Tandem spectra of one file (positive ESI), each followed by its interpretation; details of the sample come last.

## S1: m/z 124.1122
55.0547[37] (C4H7+ (loss of C4H7N))
56.0501[101] (C3H6N+ (loss of C5H8))
65.0390[15] (C5H5+ (loss of C3H9N))
67.0546[49] (C5H7+ (loss of C3H7N))
68.0498[31] (C4H6N+ (loss of C4H8))
70.0655[23] (C4H8N+ (loss of C4H6))
79.0545[55] (C6H7+ (loss of C2H7N))
80.0499[19] (C5H6N+ (loss of C3H8))
81.0576[41]
82.0655[31] (C5H8N+ (loss of C3H6))
94.0652[17] (C6H8N+ (loss of C2H6))
96.0444[65]
96.0510[16]
96.0809[52] (C6H10N+ (loss of C2H4))
97.0406[15]
109.0524[29]
109.0886[65]
124.1123[999] (precursor)
ID: Composition C8H14N+; not identified further. Confidence 0.99. Retention 1.4 min.

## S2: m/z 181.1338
69.0699[18] (C5H9+ (loss of C5H8N2O))
70.0656[27] (C4H8N+ (loss of C6H9NO))
82.0655[37] (C5H8N+ (loss of C5H9NO))
95.0258[23]
120.0804[15] (C8H10N+ (loss of C2H7NO))
121.0843[34]
125.0709[17] (C6H9N2O+ (loss of C4H8))
129.9790[14]
136.0761[23] (C8H10NO+ (loss of C2H7N))
136.1121[19] (C9H14N+ (loss of CH3NO))
147.0537[23]
150.0783[31]
153.0669[19]
153.1026[56] (C8H13N2O+ (loss of C2H4))
153.1388[24] (C9H17N2+ (loss of CO))
163.1237[86] (C10H15N2+ (loss of H2O))
164.1071[217] (C10H14NO+ (loss of NH3))
181.1338[999] (precursor)
ID: Tentative composition C10H17N2O+. Confidence 0.86. Retention 1.4 min.

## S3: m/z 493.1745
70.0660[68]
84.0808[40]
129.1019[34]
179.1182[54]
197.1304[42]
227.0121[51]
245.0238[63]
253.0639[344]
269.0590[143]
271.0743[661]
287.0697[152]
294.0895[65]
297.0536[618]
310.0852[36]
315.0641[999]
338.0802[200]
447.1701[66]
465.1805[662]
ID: No confident match or formula. Retention 1.4 min.

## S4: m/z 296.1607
70.0656[15]
82.0653[17]
84.0809[11]
99.0918[667] (C5H11N2+ (loss of C9H11NO4))
126.0916[52] (C7H12NO+ (loss of C7H10N2O3))
127.0867[73] (C6H11N2O+ (loss of C8H11NO3))
135.0916[22]
153.1025[999] (C8H13N2O+ (loss of C6H9NO3))
154.0864[98] (C8H12NO2+ (loss of C6H10N2O2))
155.0817[23]
164.0934[83]
296.1610[667] (precursor)
ID: Tentative composition C14H22N3O4+. Confidence 0.59. Retention 1.5 min.

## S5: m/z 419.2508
70.0658[82] (C4H8N+)
84.0810[651] (C5H10N+)
86.0968[60] (C5H12N+)
100.0395[198] (C4H6NO2+)
102.0915[414] (C5H12NO+)
119.1180[110] (C5H15N2O+)
138.0923[60] (C8H12NO+)
154.0863[147] (C8H12NO2+)
165.1026[189] (C9H13N2O+)
168.1031[51] (C9H14NO2+)
183.1135[63] (C9H15N2O2+)
184.0971[190] (C9H14NO3+)
201.1235[999] (C9H17N2O3+)
202.1080[52] (C9H16NO4+)
283.1295[212]
301.1400[447] (C13H21N2O6+ (loss of C5H14N2O))
319.2345[624] (C14H31N4O4+ (loss of C4H4O3))
419.2503[260] (precursor)
ID: Composition C18H35N4O7+; not identified further. Likely class: Fatty Acyls. Confidence 0.99. Retention 1.6 min.

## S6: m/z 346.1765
84.0809[60] (C5H10N+)
86.0966[480] (C5H12N+)
130.0650[71] (C9H8N+)
141.1025[55] (C7H13N2O+)
144.0811[74] (C10H10N+)
146.0603[243] (C9H8NO+)
158.0600[72] (C10H8NO+ (loss of C8H16N2O3))
159.0920[214] (C10H11N2+ (loss of C8H13NO4))
171.0917[145] (C11H11N2+ (loss of C7H13NO4))
187.0869[999] (C11H11N2O+ (loss of C7H13NO3))
188.0708[576] (C11H10NO2+ (loss of C7H14N2O2))
205.0970[78] (C11H13N2O2+ (loss of C7H11NO2))
233.0925[689] (C12H13N2O3+ (loss of C6H11NO))
244.1089[71] (C13H14N3O2+ (loss of C5H10O2))
272.1038[80] (C14H14N3O3+ (loss of C4H10O))
290.1137[96] (C14H16N3O4+ (loss of C4H8))
328.1660[75] (C18H22N3O3+ (loss of H2O))
346.1774[116] (precursor)
ID: Likely formula C18H23N3O4 ([M+H]+, ion C18H24N3O4+). Likely class: Carboxylic acids and derivatives. Confidence 0.88. Retention 1.6 min.

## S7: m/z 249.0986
70.0655[999] (C4H8N+ (loss of C7H5N3O3))
81.0450[30]
109.0400[99] (C5H5N2O+ (loss of C6H8N2O2))
124.0507[111] (C5H6N3O+ (loss of C6H7NO2))
125.0708[24]
136.0505[51] (C6H6N3O+ (loss of C5H7NO2))
152.0457[357] (C6H6N3O2+ (loss of C5H7NO))
176.0823[21]
178.0978[131] (C9H12N3O+ (loss of C2HNO2))
204.0779[80] (C10H10N3O2+ (loss of CH3NO))
205.1087[24]
206.0933[70] (C10H12N3O2+ (loss of HNCO))
221.1036[270] (C10H13N4O2+ (loss of CO))
225.9563[34]
231.0878[37]
231.1130[30]
232.0717[79] (C11H10N3O3+ (loss of NH3))
249.0987[758] (precursor)
ID: Composition C11H13N4O3+; not identified further. Likely class: Carboxylic acids and derivatives. Confidence 0.98. Retention 1.7 min.

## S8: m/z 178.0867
58.0657[13]
91.0544[12]
106.0654[18]
115.0541[14]
117.0577[13]
118.0654[65] (C8H8N+ (loss of C2H4O2))
119.0495[29]
120.0812[15]
132.0446[158] (C8H6NO+ (loss of C2H6O))
132.0811[311] (C9H10N+ (loss of CH2O2))
142.0655[49] (C10H8N+ (loss of 2 H2O))
150.0553[20]
150.0916[18]
160.0761[999] (C10H10NO+ (loss of H2O))
178.0866[166] (precursor)
ID: Likely formula C10H11NO2 ([M+H]+, ion C10H12NO2+). Confidence 0.90. Retention 1.7 min.
Candidates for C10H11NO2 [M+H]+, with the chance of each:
  3-(2-hydroxyethyl)-1,3-dihydroindol-2-one, O=C1Nc2ccccc2C1CCO: 6%
  3-hydroxy-1,3,4,5-tetrahydro-1-benzazepin-2-one, O=C1Nc2ccccc2CCC1O: 6%
  3a-Hydroxyfuroindoline, OC12CCOC1Nc1ccccc12: 4%
  CC1c2ccccc2NC(=O)C1O (in silico): 3%
  not listed: 81%

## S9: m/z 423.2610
70.0656[467] (C4H8N+)
84.0447[16]
84.0810[26]
86.0967[25]
114.1028[32]
115.1063[11]
116.0709[141] (C5H10NO2+)
129.1021[28]
183.1495[119] (C10H19N2O+)
211.1449[43] (C11H19N2O2+)
213.1238[999] (C10H17N2O3+)
265.0645[12]
266.0666[25]
362.1378[29]
379.1637[17]
423.2610[13] (precursor)
ID: Likely formula C21H34N4O5 ([M+H]+, ion C21H35N4O5+). Likely class: Polypeptides. Confidence 0.96. Retention 1.9 min.
Candidates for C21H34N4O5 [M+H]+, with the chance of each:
  CC(C)CC(NC(=O)C1CCCN1)C(=O)N1CCCC1C(=O)N1CCCC1C(=O)O (in silico): 7%
  CCC(C)C(NC(=O)C1CCCN1)C(=O)N1CCCC1C(=O)N1CCCC1C(=O)O (in silico): 6%
  not listed: 87%

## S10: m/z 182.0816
82.0654[10]
95.0493[10]
96.0810[10]
108.0809[37] (C7H10N+ (loss of C2H2O3))
110.0602[440] (C6H8NO+ (loss of C3H4O2))
110.0965[111] (C7H12N+ (loss of C2O3))
126.0918[9]
136.0759[90] (C8H10NO+ (loss of CH2O2))
136.1120[11]
137.0838[19]
138.0916[183] (C8H12NO+ (loss of CO2))
150.0918[17]
154.0501[12]
154.0864[50] (C8H12NO2+ (loss of CO))
164.0165[19]
164.1072[64]
176.9816[11]
182.0815[999] (precursor)
ID: Composition C9H12NO3+; not identified further. Confidence 0.98. Retention 1.9 min.

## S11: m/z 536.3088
84.0810[377] (C5H10N+)
86.0967[258] (C5H12N+)
101.1075[35]
102.0552[18]
129.1024[999] (C6H13N2O+)
130.0865[16]
147.1131[37]
215.1396[80] (C10H19N2O3+)
222.1243[32]
240.1347[141] (C11H18N3O3+)
243.1344[44] (C11H19N2O4+)
258.1449[26]
277.1552[49] (C15H21N2O3+)
294.1818[249] (C15H24N3O3+)
371.2300[21]
405.2143[18]
423.2249[21]
536.3084[87] (precursor)
ID: Likely formula C26H41N5O7 ([M+H]+, ion C26H42N5O7+). Confidence 0.98. Retention 2.0 min.
Candidates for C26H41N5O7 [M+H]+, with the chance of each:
  CCC(C)C(N)C(=O)NC(CCC(=O)O)C(=O)NC(CCCCN)C(=O)NC(Cc1ccccc1)C(=O)O (in silico): 20%
  not listed: 80%

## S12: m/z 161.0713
91.0544[18]
118.0653[999] (C8H8N+ (loss of HNCO))
144.0447[633] (C9H6NO+ (loss of NH3))
161.0712[434] (precursor)
ID: Likely formula C9H8N2O ([M+H]+, ion C9H9N2O+). Likely class: Indoles and derivatives. Confidence 1.00. Retention 2.0 min.
Candidates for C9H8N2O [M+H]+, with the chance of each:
  1H-indole-3-carboxamide, NC(=O)c1c[nH]c2ccccc12: 19%
  not listed: 81%

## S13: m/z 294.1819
70.0655[55] (C4H8N+)
72.0812[22]
84.0448[38]
84.0810[999] (C5H10N+)
86.0967[36]
99.0918[28]
101.1077[57] (C5H13N2+ (loss of C10H11NO3))
120.0810[79] (C8H10N+ (loss of C7H14N2O3))
129.1024[265] (C6H13N2O+ (loss of C9H11NO2))
130.0865[36]
140.0706[17]
147.1134[81] (C6H15N2O2+ (loss of C9H9NO))
166.0869[18]
175.1199[17]
248.0388[18]
262.1555[18]
277.1558[89] (C15H21N2O3+ (loss of NH3))
294.1818[393] (precursor)
ID: Composition C15H24N3O3+; not identified further. Likely class: Carboxylic acids and derivatives. Confidence 1.00. Retention 2.0 min.

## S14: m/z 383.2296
70.0656[999] (C4H8N+)
72.0813[17]
84.0446[36]
84.0810[85] (C5H10N+)
86.0966[79] (C5H12N+)
110.0714[17]
120.0810[22]
127.0868[266] (C6H11N2O+)
129.1025[43] (C6H13N2O+)
155.0818[424] (C7H11N2O2+)
183.1494[54] (C10H19N2O+)
229.1552[874] (C11H21N2O3+ (loss of C7H10N2O2))
240.1716[27]
252.1346[31]
270.1458[28]
286.1770[228] (C13H24N3O4+ (loss of C5H7NO))
337.2243[45] (C17H29N4O3+ (loss of CH2O2))
383.2297[274] (precursor)
ID: Likely formula C18H30N4O5 ([M+H]+, ion C18H31N4O5+). Likely class: Polypeptides. Confidence 0.99. Retention 2.0 min.
Candidates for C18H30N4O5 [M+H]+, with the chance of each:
  CCC(C)C(NC(=O)C1CCCN1C(=O)CNC(=O)C1CCCN1)C(=O)O (in silico): 13%
  CC(C)CC(NC(=O)C1CCCN1C(=O)CNC(=O)C1CCCN1)C(=O)O (in silico): 5%
  not listed: 82%

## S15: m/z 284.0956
56.0501[161] (C3H6N+)
70.0655[26]
74.0241[165] (C2H4NO2+)
75.0267[88] (C3H7S+)
84.0810[22]
91.0544[149] (C7H7+ (loss of C6H11NO4S))
102.0552[34]
106.0630[32]
110.0714[33]
144.0810[33]
149.0269[59] (C5H9O3S+ (loss of C8H9NO))
150.0529[759]
166.0536[267] (C5H12NO3S+ (loss of C8H6O))
174.0917[365] (C11H12NO+ (loss of C2H6O3S))
220.0973[999] (C12H14NO3+ (loss of CH4OS))
266.0849[28]
266.1153[62]
284.0954[31] (precursor)
ID: Likely formula C13H17NO4S ([M+H]+, ion C13H18NO4S+). Likely class: Carboxylic acids and derivatives. Confidence 0.95. Retention 2.1 min.
Candidates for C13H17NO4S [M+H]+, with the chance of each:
  4-methylsulfinyl-2-[(2-phenylacetyl)amino]butanoic acid, CS(=O)CCC(NC(=O)Cc1ccccc1)C(=O)O (in silico): 22%
  not listed: 78%

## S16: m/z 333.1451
84.0810[70] (C5H10N+)
86.0967[95] (C5H12N+)
110.0967[70] (C7H12N+)
130.0654[597] (C9H8N+)
132.0445[69] (C8H6NO+)
132.0810[77] (C9H10N+)
142.0865[333] (C7H12NO2+ (loss of C10H9NO3))
146.0602[182] (C9H8NO+ (loss of C8H13NO4))
156.1022[90] (C8H14NO2+ (loss of C9H7NO3))
157.0764[999] (C10H9N2+ (loss of C7H12O5))
158.0604[413] (C10H8NO+ (loss of C7H13NO4))
160.0760[827] (C10H10NO+ (loss of C7H11NO4))
175.0869[467] (C10H11N2O+ (loss of C7H10O4))
188.0920[276] (C8H14NO4+ (loss of C9H7NO))
241.1340[172] (C15H17N2O+ (loss of C2H4O4))
287.1396[685] (C16H19N2O3+ (loss of CH2O2))
289.1551[69] (C16H21N2O3+ (loss of CO2))
333.1454[409] (precursor)
ID: Likely formula C17H20N2O5 ([M+H]+, ion C17H21N2O5+). Confidence 0.77. Retention 2.1 min.
Candidates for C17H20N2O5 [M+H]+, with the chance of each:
  CC(C)CC1(C(=O)O)NC(C(=O)O)CC12C(=O)Nc1ccccc12 (in silico): 12%
  not listed: 88%

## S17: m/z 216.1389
70.0656[290] (C4H8N+ (loss of C10H10O))
71.0691[17]
84.0810[50] (C5H10N+ (loss of C9H8O))
86.0968[53] (C5H12N+ (loss of C9H6O))
91.0544[344] (C7H7+ (loss of C7H11NO))
98.0966[545] (C6H12N+ (loss of C8H6O))
124.0760[26] (C7H10NO+ (loss of C7H8))
130.0654[76] (C9H8N+ (loss of C5H10O))
132.0449[77] (C8H6NO+ (loss of C6H12))
146.0607[15]
157.0771[18]
158.0608[39] (C10H8NO+ (loss of C4H10))
159.0918[15]
173.0710[16]
176.0705[20]
183.1501[47]
211.1440[25]
216.1389[999] (precursor)
ID: Composition C14H18NO+; not identified further. Confidence 0.97. Retention 2.1 min.

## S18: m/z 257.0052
56.0500[42] (C3H6N+)
70.0656[15]
84.0809[9]
86.0966[8]
152.0168[18]
175.1191[19]
180.0117[22]
183.9892[10]
193.9907[20]
199.9837[11]
211.9837[132] (C8H6NO2S2+ (loss of CH3NO))
221.9680[10]
227.9787[716] (C8H6NO3S2+ (loss of CH3N))
228.9740[54] (C7H5N2O3S2+ (loss of C2H4))
238.9947[12]
239.9787[507] (C9H6NO3S2+ (loss of NH3))
257.0052[999] (precursor)
ID: Tentative composition C9H9N2O3S2+. Confidence 0.88. Retention 2.2 min.

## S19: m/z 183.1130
69.0703[32]
70.0655[51] (C4H8N+ (loss of C5H7NO2))
71.0608[12]
72.0447[25]
84.0809[36]
86.0966[199] (C5H12N+ (loss of C4H3NO2))
87.0554[34]
96.0809[21]
98.0965[127] (C6H12N+ (loss of C3H3NO2))
99.0554[124] (C4H7N2O+ (loss of C5H8O))
100.1120[21]
110.0966[18]
112.0632[26]
127.1231[595] (C7H15N2+ (loss of C2O2))
138.0915[17]
155.1180[999] (C8H15N2O+ (loss of CO))
183.1130[91] (precursor)
ID: Composition C9H15N2O2+; not identified further. Likely class: Carboxylic acids and derivatives. Confidence 0.97. Retention 2.3 min.
Candidates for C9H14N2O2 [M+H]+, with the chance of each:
  Cyclo(dehydroala-Leu), C=C1NC(=O)C(CC(C)C)NC1=O: 22%
  Cyclo-(dehydroAla-Ile), C=C1NC(=O)C(C(C)CC)NC1=O: 4%
  not listed: 74%

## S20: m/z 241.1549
54.0343[11]
70.0654[14]
82.0653[261] (C5H8N+ (loss of C7H13NO3))
84.0808[16]
86.0966[75] (C5H12N+ (loss of C7H9NO3))
100.0758[33]
128.0706[103] (C6H10NO2+ (loss of C6H11NO))
138.1275[19]
139.0869[21]
167.1544[150] (C10H19N2+ (loss of C2H2O3))
177.1391[12]
195.1136[28]
195.1493[999] (C11H19N2O+ (loss of CH2O2))
214.0864[15]
241.1548[467] (precursor)
ID: Likely formula C12H20N2O3 ([M+H]+, ion C12H21N2O3+). Likely class: Carboxylic acids and derivatives. Confidence 0.95. Retention 2.3 min.
Candidates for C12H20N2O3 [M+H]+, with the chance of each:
  CCC(C)C(NC(=O)C1=NCCCC1)C(=O)O (in silico): 13%
  CC(C)CC(NC(=O)C1=NCCCC1)C(=O)O (in silico): 5%
  CCC(C)C(NC(=O)C(C)=C1CNC1)C(=O)O: 3%
  not listed: 79%

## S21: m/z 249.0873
160.0758[148] (C10H10NO+ (loss of C2H3NO3))
176.0354[58] (C9H6NO3+ (loss of C3H7NO))
176.0708[560] (C10H10NO2+ (loss of C2H3NO2))
177.1024[141] (C10H13N2O+ (loss of C2O3))
186.0552[136] (C11H8NO2+ (loss of CH5NO2))
188.0352[55] (C10H6NO3+ (loss of C2H7NO))
188.0707[620] (C11H10NO2+ (loss of CH3NO2))
202.0500[284] (C11H8NO3+ (loss of CH5NO))
203.0816[330] (C11H11N2O2+ (loss of CH2O2))
204.0657[726] (C11H10NO3+ (loss of CH3NO))
205.0974[396] (C11H13N2O2+ (loss of CO2))
213.0659[87] (C12H9N2O2+ (loss of 2 H2O))
214.0500[142] (C12H8NO3+ (loss of H2O + NH3))
220.0609[57] (C11H10NO4+ (loss of CH3N))
221.0920[133] (C11H13N2O3+ (loss of CO))
231.0767[955] (C12H11N2O3+ (loss of H2O))
232.0606[111] (C12H10NO4+ (loss of NH3))
249.0873[999] (precursor)
ID: Likely formula C12H12N2O4 ([M+H]+, ion C12H13N2O4+). Confidence 0.77. Retention 2.3 min.

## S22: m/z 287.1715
57.0704[52] (C4H9+)
60.0561[27]
70.0655[376] (C4H8N+)
72.0811[42] (C4H10N+)
84.0810[20] (C5H10N+)
85.0649[89] (C5H9O+)
112.0870[224] (C5H10N3+ (loss of C7H13NO4))
114.1027[19] (C5H12N3+ (loss of C7H11NO4))
115.0866[52] (C5H11N2O+ (loss of C7H12N2O3))
116.0707[149] (C5H10NO2+ (loss of C7H13N3O2))
158.0925[51] (C6H12N3O2+ (loss of C6H11NO2))
174.0875[35]
175.1192[71] (C6H15N4O2+ (loss of C6H8O2))
184.1334[62] (C10H18NO2+ (loss of C2H5N3O2))
200.1281[19] (C10H18NO3+ (loss of C2H5N3O))
227.1394[58] (C11H19N2O3+ (loss of CH4N2O))
228.1234[135] (C11H18NO4+ (loss of CH5N3))
287.1717[999] (precursor)
ID: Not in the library, but it fragments like Arg-C5:0 (CCCCC(=O)NC(CCCNC(=N)N)C(=O)O) offset by +27.9949 = +CO. (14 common, 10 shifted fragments) Ion C12H23N4O4+, neutral C12H22N4O4. The formula is firmer than the structure. Retention 2.3 min.

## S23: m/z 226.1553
70.0655[106] (C4H8N+ (loss of C7H12N2O2))
84.0810[91] (C5H10N+ (loss of C6H10N2O2))
125.0710[163] (C6H9N2O+ (loss of C5H11NO))
129.1023[40] (C6H13N2O+ (loss of C5H7NO))
153.0663[18]
154.0738[15]
181.1337[48] (C10H17N2O+ (loss of CH3NO))
198.1120[18]
209.1287[999] (C11H17N2O2+ (loss of NH3))
226.1553[566] (precursor)
ID: Likely formula C11H19N3O2 ([M+H]+, ion C11H20N3O2+). Likely class: Carboxylic acids and derivatives. Confidence 0.82. Retention 2.4 min.
Candidates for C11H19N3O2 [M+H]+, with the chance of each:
  NCCCCC1NC(=O)C2CCCN2C1=O: 30%
  not listed: 70%

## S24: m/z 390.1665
84.0810[42] (C5H10N+)
114.0915[33] (C6H12NO+)
129.1023[25]
216.0664[20]
218.0810[34] (C12H12NO3+ (loss of C7H12N2O3))
233.0925[208] (C12H13N2O3+ (loss of C7H11NO3))
255.0767[47] (C14H11N2O3+ (loss of C5H13NO3))
271.0703[32]
272.0794[361] (C14H12N2O4+•)
273.0872[300] (C14H13N2O4+ (loss of C5H11NO2))
289.0815[40] (C14H13N2O5+ (loss of C5H11NO))
317.0773[494] (C15H13N2O6+ (loss of C4H11N))
327.1343[101] (C18H19N2O4+ (loss of CH5NO2))
329.1496[20]
335.0874[71]
344.1615[24]
373.1398[703] (C19H21N2O6+ (loss of NH3))
390.1665[999] (precursor)
ID: Composition C19H24N3O6+; not identified further. Confidence 0.97. Retention 2.4 min.

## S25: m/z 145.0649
89.0598[6]
91.0544[7]
97.0078[8]
103.0543[21] (C8H7+ (loss of C2H2O))
115.0544[18] (C9H7+ (loss of CH2O))
117.0700[242] (C9H9+ (loss of CO))
122.0194[92]
127.0543[10]
145.0650[999] (precursor)
ID: Composition C10H9O+; not identified further. Confidence 1.00. Retention 2.4 min.

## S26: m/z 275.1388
54.0344[22]
82.0653[469] (C5H8N+ (loss of C10H11NO3))
84.0810[84] (C5H10N+ (loss of C10H9NO3))
91.0543[112] (C7H7+ (loss of C8H12N2O3))
100.0758[62] (C5H10NO+ (loss of C10H9NO2))
120.0809[244] (C8H10N+ (loss of C7H9NO3))
128.0707[137] (C6H10NO2+ (loss of C9H9NO))
129.1024[26]
137.0710[30]
138.0790[86]
172.1124[36]
174.1278[24]
184.1121[24]
201.1388[279] (C13H17N2+ (loss of C2H2O3))
211.1234[21]
212.1073[58] (C14H14NO+ (loss of CH5NO2))
229.1339[999] (C14H17N2O+ (loss of CH2O2))
275.1393[574] (precursor)
ID: Likely formula C15H18N2O3 ([M+H]+, ion C15H19N2O3+). Likely class: Carboxylic acids and derivatives. Confidence 0.77. Retention 2.5 min.
Candidates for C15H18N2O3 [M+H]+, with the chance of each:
  O=C(NC(Cc1ccccc1)C(=O)O)C1=NCCCC1 (in silico): 15%
  not listed: 85%

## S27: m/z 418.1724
100.0758[111] (C5H10NO+)
140.0819[40] (C6H10N3O+)
217.0974[90] (C12H13N2O2+)
233.0923[70] (C12H13N2O3+ (loss of C7H11N3O3))
269.0923[35] (C15H13N2O3+ (loss of C4H11N3O3))
272.0793[99] (C14H12N2O4+•)
273.0872[109] (C14H13N2O4+ (loss of C5H11N3O2))
287.1031[24] (C15H15N2O4+ (loss of C4H9N3O2))
297.1236[88] (C17H17N2O3+ (loss of C2H7N3O3))
313.1185[61] (C17H17N2O4+ (loss of C2H7N3O2))
314.1503[85] (C17H20N3O3+ (loss of C2H4N2O3))
315.1341[82] (C17H19N2O4+ (loss of C2H5N3O2))
317.0772[150] (C15H13N2O6+ (loss of C4H11N3))
338.1612[28]
339.1458[51] (C18H19N4O3+ (loss of CH5NO3))
358.1400[133] (C18H20N3O5+ (loss of CH4N2O))
359.1242[281] (C18H19N2O6+ (loss of CH5N3))
418.1725[999] (precursor)
ID: Likely formula C19H23N5O6 ([M+H]+, ion C19H24N5O6+). Confidence 0.92. Retention 2.5 min.

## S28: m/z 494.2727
84.0810[426] (C5H10N+)
110.0714[999] (C5H8N3+)
129.1023[361] (C6H13N2O+)
156.0769[182] (C6H10N3O2+)
164.0821[177] (C8H10N3O+)
166.0613[132] (C7H8N3O2+)
221.1402[156]
226.1191[123] (C10H16N3O3+)
251.1505[170] (C12H19N4O2+)
284.1721[216] (C12H22N5O3+)
322.1765[136] (C16H24N3O4+ (loss of C6H12N4O2))
336.1670[262] (C15H22N5O4+ (loss of C7H14N2O2))
339.2031[250] (C16H27N4O4+ (loss of C6H9N3O2))
364.1618[150] (C16H22N5O5+ (loss of C6H14N2O))
397.2562[349] (C18H33N6O4+ (loss of C4H3NO2))
449.2515[167] (C21H33N6O5+ (loss of CH3NO))
466.2780[181] (C21H36N7O5+ (loss of CO))
494.2720[519] (precursor)
ID: Likely formula C22H35N7O6 ([M+H]+, ion C22H36N7O6+). Confidence 0.91. Retention 2.5 min.

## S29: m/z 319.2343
67.0546[21]
84.0446[22]
84.0810[402] (C5H10N+)
85.0887[57]
86.0965[21]
100.0394[292] (C4H6NO2+)
102.0914[563] (C5H12NO+)
112.0394[72] (C5H6NO2+)
119.1180[163] (C5H15N2O+)
122.0965[36]
137.1074[69] (C8H13N2+ (loss of C6H18N2O4))
138.0914[77] (C8H12NO+ (loss of C6H19N3O3))
140.0706[33]
154.0864[150] (C8H12NO2+ (loss of C6H19N3O2))
165.1024[143] (C9H13N2O+ (loss of C5H18N2O3))
168.1020[37]
201.1235[999] (C9H17N2O3+ (loss of C5H14N2O))
319.2343[408] (precursor)
ID: Likely formula C14H30N4O4 ([M+H]+, ion C14H31N4O4+). Confidence 0.93. Retention 2.5 min.
Candidates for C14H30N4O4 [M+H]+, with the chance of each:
  NCCCCCN(O)C(=O)CCC(=O)NCCCCCNO (in silico): 17%
  NCCCCCN(O)C(=O)CCC(=O)N(O)CCCCCN (in silico): 4%
  not listed: 79%

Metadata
Organism listed for the study: Bacteria
MS platform: Q Exactive
Preparation in this study: Methanol extraction of cultures; C18 reversed-phase UHPLC, Thermo Q Exactive, positive polarity data-dependent LC-MS/MS.
This injection: strain: JB182
Data set: Cheese culture extracts 20190516
